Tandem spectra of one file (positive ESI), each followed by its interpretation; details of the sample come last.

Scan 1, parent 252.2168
- > 40 %: 117.091 [C6H13O2+ (loss of C6H17NO2)] 131.107 [C7H15O2+ (loss of C5H15NO2)] 207.159 [C10H23O4+ (loss of C2H7N)]
- 10–40 %: 247.048
- ≤ 10 %: 99.081 107.086 118.094 154.026 175.133 [C9H19O3+ (loss of C3H11NO)] 189.149 [C10H21O3+ (loss of C2H9NO)] 200.051 200.070 206.118 229.074 234.114 234.185 247.027 252.217 [C12H30NO4+ (precursor)]
Best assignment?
Ion C12H30NO4+, likely [M+NH4]+ of C12H26O4; structure open. Likely class: Organooxygen compounds. Confidence 0.91. Eluted at 272 s.

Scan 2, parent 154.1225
- > 40 %: 95.086 [C7H11+ (loss of C2H5NO)] 109.101 [C8H13+ (loss of CH3NO)] 137.096 [C9H13O+ (loss of NH3)] 154.123 [C9H16NO+ (precursor)]
- 10–40 %: 91.054 [C7H7+ (loss of C2H9NO)] 93.070 [C7H9+ (loss of C2H7NO)] 112.112 [C7H14N+ (loss of C2H2O)] 119.086 [C9H11+ (loss of H2O + NH3)]
- ≤ 10 %: 79.054 81.070 [C6H9+ (loss of C3H7NO)] 95.049 [C6H7O+ (loss of C3H9N)] 98.060 100.076 [C5H10NO+ (loss of C4H6)] 108.081 109.065 112.076 [C6H10NO+ (loss of C3H6)] 131.064 136.112 [C9H14N+ (loss of H2O)]
Which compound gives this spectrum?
Ion formula C9H16NO+; adduct and structure open. Confidence 1.00. Eluted at 352 s.

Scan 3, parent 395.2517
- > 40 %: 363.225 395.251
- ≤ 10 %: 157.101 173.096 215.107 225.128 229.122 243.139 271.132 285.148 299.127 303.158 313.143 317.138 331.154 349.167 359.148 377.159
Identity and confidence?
Not annotated. Eluted at 382 s.

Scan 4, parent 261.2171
- > 40 %: 184.133 [C10H18NO2+ (loss of C3H11NO)]
- 10–40 %: 121.101 [C9H13+ (loss of C4H16N2O3)] 139.112 [C9H15O+ (loss of C4H14N2O2)] 216.159 [C11H22NO3+ (loss of C2H7N)] 217.143
- ≤ 10 %: 81.070 93.070 138.128 149.096 156.138 166.123
Annotation?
Ion formula C13H29N2O3+; adduct and structure open. Another ion of the same compound would help confirm this. Confidence 0.92. Eluted at 394 s.

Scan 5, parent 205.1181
- > 40 %: 86.060 [C4H8NO+ (loss of C4H9NO3)] 129.115
- 10–40 %: 100.076 [C5H10NO+ (loss of C3H7NO3)]
- ≤ 10 %: 79.054 81.070 83.086 95.086 96.057 97.101 [C7H13+ (loss of CH4N2O4)] 98.060 [C5H8NO+ (loss of C3H9NO3)] 112.076 [C6H10NO+ (loss of C2H7NO3)] 114.091 [C6H12NO+ (loss of C2H5NO3)] 124.088 125.096 126.091 130.086 141.115 205.120 [C8H17N2O4+ (precursor)]
Annotation?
Ion C8H17N2O4+, likely [M+H]+ of C8H16N2O4; structure open. Confidence 0.93. Eluted at 395 s.
Candidates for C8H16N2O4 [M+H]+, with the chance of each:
(8-amino-8-oxooctyl) nitrate, NC(=O)CCCCCCCO[N+](=O)[O-], p=0.13
other, p=0.87

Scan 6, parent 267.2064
- > 40 %: 137.096 [C9H13O+ (loss of C6H14N2O)] 250.180 [C15H24NO2+ (loss of NH3)]
- 10–40 %: 96.081 [C6H10N+ (loss of C9H17NO2)] 114.091 [C6H12NO+ (loss of C9H15NO)] 119.086 [C9H11+ (loss of C6H16N2O2)] 267.207 [C15H27N2O2+ (precursor)]
- ≤ 10 %: 81.070 93.070 95.085 98.097 109.101 [C8H13+ (loss of C7H14N2O2)] 121.101 126.091 [C7H12NO+ (loss of C8H15NO)] 133.101 144.110 189.091 221.117 226.075
Which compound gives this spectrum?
Ion formula C15H27N2O2+; adduct and structure open. Confidence 0.99. Eluted at 401 s.

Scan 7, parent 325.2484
- > 40 %: 154.123 [C9H16NO+ (loss of C9H17NO2)] 171.149 [C9H19N2O+ (loss of C9H14O2)]
- 10–40 %: 109.101 [C8H13+]
- ≤ 10 %: 119.086 137.096 159.117 261.149 325.252 [C18H33N2O3+ (precursor)]
What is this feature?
Ion C18H33N2O3+, likely [M+H]+ of C18H32N2O3; structure open. Confidence 0.83. Eluted at 402 s.

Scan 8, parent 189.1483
- > 40 %: 81.070 [C6H9+ (loss of C4H12O3)] 93.070 [C7H9+ (loss of C3H12O3)] 97.065 [C6H9O+ (loss of C4H12O2)] 115.075 [C6H11O2+ (loss of C4H10O)] 121.101 [C9H13+ (loss of CH8O3)] 139.112 [C9H15O+ (loss of CH6O2)]
- 10–40 %: 75.044 [C3H7O2+ (loss of C7H14O)] 79.054 [C6H7+ (loss of C4H14O3)] 83.086 [C6H11+ (loss of C4H10O3)] 88.953 95.086 [C7H11+ (loss of C3H10O3)] 97.101 [C7H13+ (loss of C3H8O3)] 111.117 [C8H15+ (loss of C2H6O3)] 119.086 [C9H11+ (loss of CH10O3)] 133.101 143.086
- ≤ 10 %: 83.049 [C5H7O+ (loss of C5H14O2)] 105.070 [C8H9+ (loss of C2H12O3)]
Identity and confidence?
Ion C10H21O3+, likely [M+H]+ of C10H20O3; structure open. Confidence 0.98. Eluted at 442 s.
Candidates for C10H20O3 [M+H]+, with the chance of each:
methyl (3r)-3-hydroxynonanoate, CCCCCCC(O)CC(=O)OC, p=0.15
other, p=0.85

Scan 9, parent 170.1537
- > 40 %: 129.066 135.117 [C10H15+ (loss of H2O + NH3)] 153.127 [C10H17O+ (loss of NH3)] 170.154 [C10H20NO+ (precursor)]
- 10–40 %: 79.055 [C6H7+ (loss of C4H13NO)] 81.070 [C6H9+ (loss of C4H11NO)] 83.086 [C6H11+ (loss of C4H9NO)] 86.060 [C4H8NO+ (loss of C6H12)] 87.956 93.070 [C7H9+ (loss of C3H11NO)] 95.086 [C7H11+ (loss of C3H9NO)] 97.065 [C6H9O+ (loss of C4H11N)] 100.076 [C5H10NO+ (loss of C5H10)] 107.085 [C8H11+ (loss of C2H9NO)] 111.117 [C8H15+ (loss of C2H5NO)] 114.091 [C6H12NO+ (loss of C4H8)] 128.071 128.143 [C8H18N+ (loss of C2H2O)]
Best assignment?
Ion formula C10H20NO+; adduct and structure open. Confidence 1.00. Eluted at 448 s.

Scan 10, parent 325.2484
- > 40 %: 154.123 [C9H16NO+ (loss of C9H17NO2)] 171.149 [C9H19N2O+ (loss of C9H14O2)]
- 10–40 %: 109.101 [C8H13+]
- ≤ 10 %: 137.096 325.250 [C18H33N2O3+ (precursor)]
Identity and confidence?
Ion C18H33N2O3+, likely [M+H]+ of C18H32N2O3; structure open. Confidence 0.85. Eluted at 465 s.

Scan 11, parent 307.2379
- > 40 %: 154.123 [C9H16NO+ (loss of C9H15NO)] 307.238 [C18H31N2O2+ (precursor)]
- 10–40 %: 109.101 [C8H13+ (loss of C10H18N2O2)] 272.201 [C18H26NO+ (loss of H2O + NH3)] 289.227 [C18H29N2O+ (loss of H2O)] 290.212 [C18H28NO2+ (loss of NH3)]
- ≤ 10 %: 119.085 [C9H11+ (loss of C9H20N2O2)] 133.101 [C10H13+ (loss of C8H18N2O2)] 145.101 [C11H13+ (loss of C7H18N2O2)] 153.138 [C9H17N2+ (loss of C9H14O2)] 159.117 [C12H15+ (loss of C6H16N2O2)] 171.117 173.096 187.111 201.127 273.185 289.145 289.178
Which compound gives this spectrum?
Ion formula C18H31N2O2+; adduct and structure open. Confidence 0.99. Eluted at 467 s.

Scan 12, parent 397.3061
- > 40 %: 210.185 [C13H24NO+ (loss of C9H17NO3)]
- 10–40 %: 154.123 [C9H16NO+] 227.212 [C13H27N2O+ (loss of C9H14O3)]
- ≤ 10 %: 95.086 97.101 109.101 140.182 170.117 [C9H16NO2+] 171.149 [C9H19N2O+] 181.974 192.175 209.202 [C13H25N2+ (loss of C9H16O4)] 264.982 265.191 361.284 [C22H37N2O2+ (loss of 2 H2O)] 362.266 379.299 397.308 [C22H41N2O4+ (precursor)]
What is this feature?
Ion formula C22H41N2O4+; adduct and structure open. Confidence 0.97. Eluted at 518 s.

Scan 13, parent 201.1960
- > 40 %: 130.159 [C8H20N+ (loss of C3H5NO)] 201.196 [C11H25N2O+ (precursor)]
- 10–40 %: 89.071 [C3H9N2O+ (loss of C8H16)]
- ≤ 10 %: 81.070 95.085 123.117 128.144 [C8H18N+ (loss of C3H7NO)] 156.138 [C9H18NO+ (loss of C2H7N)]
Which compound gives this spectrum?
Ion C11H25N2O+, likely [M+H]+ of C11H24N2O; structure open. Confidence 0.86. Eluted at 532 s.

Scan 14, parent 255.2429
- > 40 %: 210.185 [C13H24NO+ (loss of C2H7N)] 238.217 [C15H28NO+ (loss of NH3)] 255.243 [C15H31N2O+ (precursor)]
- 10–40 %: 195.138
- ≤ 10 %: 81.070 [C6H9+ (loss of C9H22N2O)] 83.086 84.081 95.085 [C7H11+ (loss of C8H20N2O)] 97.101 107.086 [C8H11+ (loss of C7H20N2O)] 109.101 [C8H13+ (loss of C7H18N2O)] 119.085 121.101 [C9H13+ (loss of C6H18N2O)] 135.117 [C10H15+ (loss of C5H16N2O)] 149.133 191.180 219.175 237.185
Identity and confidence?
Ion formula C15H31N2O+; adduct and structure open. Confidence 0.99. Eluted at 564 s.

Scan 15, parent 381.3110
- > 40 %: 154.123 [C9H16NO+] 171.149 [C9H19N2O+]
- 10–40 %: 210.185 [C13H24NO+ (loss of C9H17NO2)]
- ≤ 10 %: 81.070 93.070 95.086 [C7H11+] 109.101 [C8H13+] 119.085 137.096 196.170 [C12H22NO+ (loss of C10H19NO2)] 227.212 315.232 332.258 349.285 [C21H37N2O2+ (loss of CH4O)] 363.301 381.314 [C22H41N2O3+ (precursor)]
Which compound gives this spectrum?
Ion formula probably C22H41N2O3+. Confidence 0.78. Eluted at 566 s.

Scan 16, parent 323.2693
- > 40 %: 306.243 [C19H32NO2+ (loss of NH3)]
- 10–40 %: 114.091 [C6H12NO+] 126.091 [C7H12NO+ (loss of C12H23NO)] 193.159 [C13H21O+ (loss of C6H14N2O)] 210.185 [C13H24NO+ (loss of C6H11NO)] 251.126 323.270 [C19H35N2O2+ (precursor)]
- ≤ 10 %: 81.070 83.086 [C6H11+] 93.070 95.086 [C7H11+] 96.081 98.097 [C6H12N+] 109.101 [C8H13+] 119.034 133.101 175.148 278.248 [C18H32NO+ (loss of CH3NO)]
What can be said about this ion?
Ion formula C19H35N2O2+; adduct and structure open. Confidence 0.96. Eluted at 567 s.

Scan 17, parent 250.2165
- > 40 %: 208.206 [C14H26N+ (loss of C2H2O)] 250.216 [C16H28NO+ (precursor)]
- 10–40 %: 107.086 [C8H11+ (loss of C8H17NO)] 135.117 [C10H15+ (loss of C6H13NO)] 138.091 [C8H12NO+ (loss of C8H16)] 152.144 [C10H18N+ (loss of C6H10O)] 163.028 191.179 [C14H23+ (loss of C2H5NO)] 209.190 [C14H25O+ (loss of C2H3N)]
- ≤ 10 %: 83.086 [C6H11+ (loss of C10H17NO)] 93.070 [C7H9+ (loss of C9H19NO)] 95.086 [C7H11+ (loss of C9H17NO)] 121.101 [C9H13+ (loss of C7H15NO)] 124.112 [C8H14N+ (loss of C8H14O)] 149.132 [C11H17+ (loss of C5H11NO)] 153.127 [C10H17O+ (loss of C6H11N)] 181.039 186.044
What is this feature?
Ion formula C16H28NO+; adduct and structure open. Confidence 0.99. Eluted at 569 s.

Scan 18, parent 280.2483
- > 40 %: 89.060 151.097 [C6H15O4+ (loss of C8H19N)]
- 10–40 %: 133.086
- ≤ 10 %: 107.070 [C4H11O3+ (loss of C10H23NO)] 219.057 220.060 235.133 239.163 263.222 [C14H31O4+ (loss of NH3)]
Which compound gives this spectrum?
Ion C14H34NO4+, likely [M+NH4]+ of C14H30O4; structure open. Confidence 0.99. Eluted at 571 s.
Candidates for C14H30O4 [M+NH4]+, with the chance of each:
2-[2-(2-octoxyethoxy)ethoxy]ethanol, CCCCCCCCOCCOCCOCCO, p=0.43
other, p=0.57

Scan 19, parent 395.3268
- > 40 %: 210.185 [C13H24NO+ (loss of C10H19NO2)] 363.301 [C22H39N2O2+ (loss of CH4O)]
- 10–40 %: 227.212 [C13H27N2O+ (loss of C10H16O2)] 329.248 346.274 [C22H36NO2+ (loss of CH7NO)]
- ≤ 10 %: 81.070 93.070 95.086 109.101 [C8H13+] 133.101 154.123 209.202 311.237 318.279 [C21H36NO+ (loss of C2H7NO2)] 328.265 [C22H34NO+ (loss of CH9NO2)] 345.290 [C22H37N2O+ (loss of CH6O2)] 378.302 395.327 [C23H43N2O3+ (precursor)]
Best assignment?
Ion C23H43N2O3+, likely [M+H]+ of C23H42N2O3; structure open. Confidence 0.95. Eluted at 584 s.

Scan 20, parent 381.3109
- > 40 %: 154.123 [C9H16NO+] 171.149 [C9H19N2O+]
- ≤ 10 %: 95.086 109.101 [C8H13+] 137.096 193.131 210.185 [C13H24NO+ (loss of C9H17NO2)] 363.300 381.316
What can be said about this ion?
Ion formula probably C22H41N2O3+. Confidence 0.78. Eluted at 595 s.

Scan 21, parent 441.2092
- > 40 %: 441.210 [C20H34NaO9+ (precursor)]
- 10–40 %: 381.188 [C18H30NaO7+ (loss of C2H4O2)]
- ≤ 10 %: 109.065 207.062 [C9H12NaO4+] 210.185 281.135 [C13H22NaO5+ (loss of C7H12O4)] 297.131 309.130 [C14H22NaO6+ (loss of C6H12O3)] 325.125 327.141 369.153 [C16H26NaO8+ (loss of C4H8O)] 385.147 399.198 405.314
What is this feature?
Ion C20H34NaO9+, likely [M+Na]+ of C20H34O9; structure open. Confidence 0.90. Eluted at 601 s.

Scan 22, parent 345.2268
- > 40 %: 111.044 [C6H7O2+] 115.076 [C6H11O2+] 129.055 [C6H9O3+] 143.071 [C7H11O3+] 153.127 [C10H17O+ (loss of C8H16O5)] 161.081 [C7H13O4+ (loss of C11H20O2)]
- 10–40 %: 81.070 [C6H9+] 83.049 [C5H7O+] 93.070 [C7H9+] 95.086 [C7H11+] 97.065 [C6H9O+] 101.060 [C5H9O2+] 105.034 [C7H5O+] 107.085 [C8H11+] 135.116 [C10H15+] 147.065 [C6H11O4+ (loss of C12H22O2)] 185.154 [C11H21O2+ (loss of C7H12O4)]
- ≤ 10 %: 281.175 [C16H25O4+ (loss of C2H8O2)]
Which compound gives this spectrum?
Ion C18H33O6+, likely [M+H]+ of C18H32O6; structure open. Confidence 0.99. Eluted at 628 s.

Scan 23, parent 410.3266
- > 40 %: 186.149 [C10H20NO2+] 346.275 [C22H36NO2+ (loss of C2H8O2)] 378.301 [C23H40NO3+ (loss of CH4O)]
- 10–40 %: 154.123 [C9H16NO+] 328.264 [C22H34NO+ (loss of C2H10O3)] 329.247 [C22H33O2+ (loss of C2H11NO2)]
- ≤ 10 %: 81.070 [C6H9+] 87.977 89.060 93.070 [C7H9+] 95.086 [C7H11+] 107.085 [C8H11+] 109.101 [C8H13+] 119.086 121.101 [C9H13+] 210.185 [C13H24NO+] 242.211 [C14H28NO2+ (loss of C10H16O2)] 311.238
Which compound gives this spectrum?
Ion formula C24H44NO4+; adduct and structure open. Confidence 1.00. Eluted at 648 s.

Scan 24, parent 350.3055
- > 40 %: 89.060 93.070 [C7H9+] 133.101 [C10H13+] 151.097 151.112 [C10H15O+ (loss of C12H25NO)] 168.138 [C10H18NO+ (loss of C12H22O)] 200.201 [C12H26NO+ (loss of C10H14O)]
- 10–40 %: 85.101 [C6H13+] 110.096 [C7H12N+] 133.086 150.128 [C10H16N+] 333.301 [C22H39NO+•]
- ≤ 10 %: 91.054 [C7H7+] 105.070 [C8H9+] 107.070 109.101 [C8H13+] 125.096 [C8H13O+] 350.306 [C22H40NO2+ (precursor)]
Identity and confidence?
Ion formula C22H40NO2+; adduct and structure open. Confidence 0.99. Eluted at 657 s.

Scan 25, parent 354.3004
- > 40 %: 140.107 [C8H14NO+] 172.133 [C9H18NO2+ (loss of C12H22O)]
- 10–40 %: 95.086 [C7H11+] 97.101 [C7H13+]
- ≤ 10 %: 79.021 81.070 [C6H9+] 83.086 [C6H11+] 95.016 103.075 104.869 109.101 [C8H13+] 123.081 154.123 252.892 278.078
What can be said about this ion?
Ion C21H40NO3+, likely [M+H]+ of C21H39NO3; structure open. Confidence 0.89. Eluted at 661 s.

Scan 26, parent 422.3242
- > 40 %: 422.324 [C23H45NNaO4+ (precursor)]
- 10–40 %: 127.112 [C8H15O+] 277.217
- ≤ 10 %: 81.070 [C6H9+] 85.101 [C6H13+] 89.060 93.069 [C7H9+] 95.086 [C7H11+] 97.065 [C6H9O+] 109.101 [C8H13+] 121.102 [C9H13+] 133.086 149.023 195.122 294.243 [C18H32NO2+ (loss of C5H13NaO2)] 305.905 309.242 [C19H33O3+ (loss of C4H12NNaO)] 314.111
What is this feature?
Ion formula C23H45NNaO4+; adduct and structure open. Another ion of the same compound would help confirm this. Confidence 0.92. Eluted at 668 s.

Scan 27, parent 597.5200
- > 40 %: 226.180 [C13H24NO2+]
- 10–40 %: 81.070 [C6H9+] 83.086 [C6H11+] 95.085 [C7H11+] 97.101 [C7H13+] 180.175 [C12H22N+] 319.300 [C22H39O+] 336.325 [C22H42NO+] 354.338 [C22H44NO2+]
- ≤ 10 %: 107.085 [C8H11+] 109.101 [C8H13+] 111.117 [C8H15+] 123.117 [C9H15+] 135.117 [C10H15+] 163.149 [C12H19+] 244.190 [C13H26NO3+] 301.289 [C22H37+] 579.509 [C35H67N2O4+ (loss of H2O)]
Identity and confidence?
Ion formula probably C35H69N2O5+. Confidence 0.86. Eluted at 678 s.

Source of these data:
Source given for the study: environmental samples
Acquired on: Q Exactive
Preparation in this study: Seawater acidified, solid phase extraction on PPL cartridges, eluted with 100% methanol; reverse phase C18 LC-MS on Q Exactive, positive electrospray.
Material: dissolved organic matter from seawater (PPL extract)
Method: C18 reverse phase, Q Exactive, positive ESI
Extract: solid phase extraction (PPL), methanol
Data set: Lab ETNP 2017 and 2018
MassIVE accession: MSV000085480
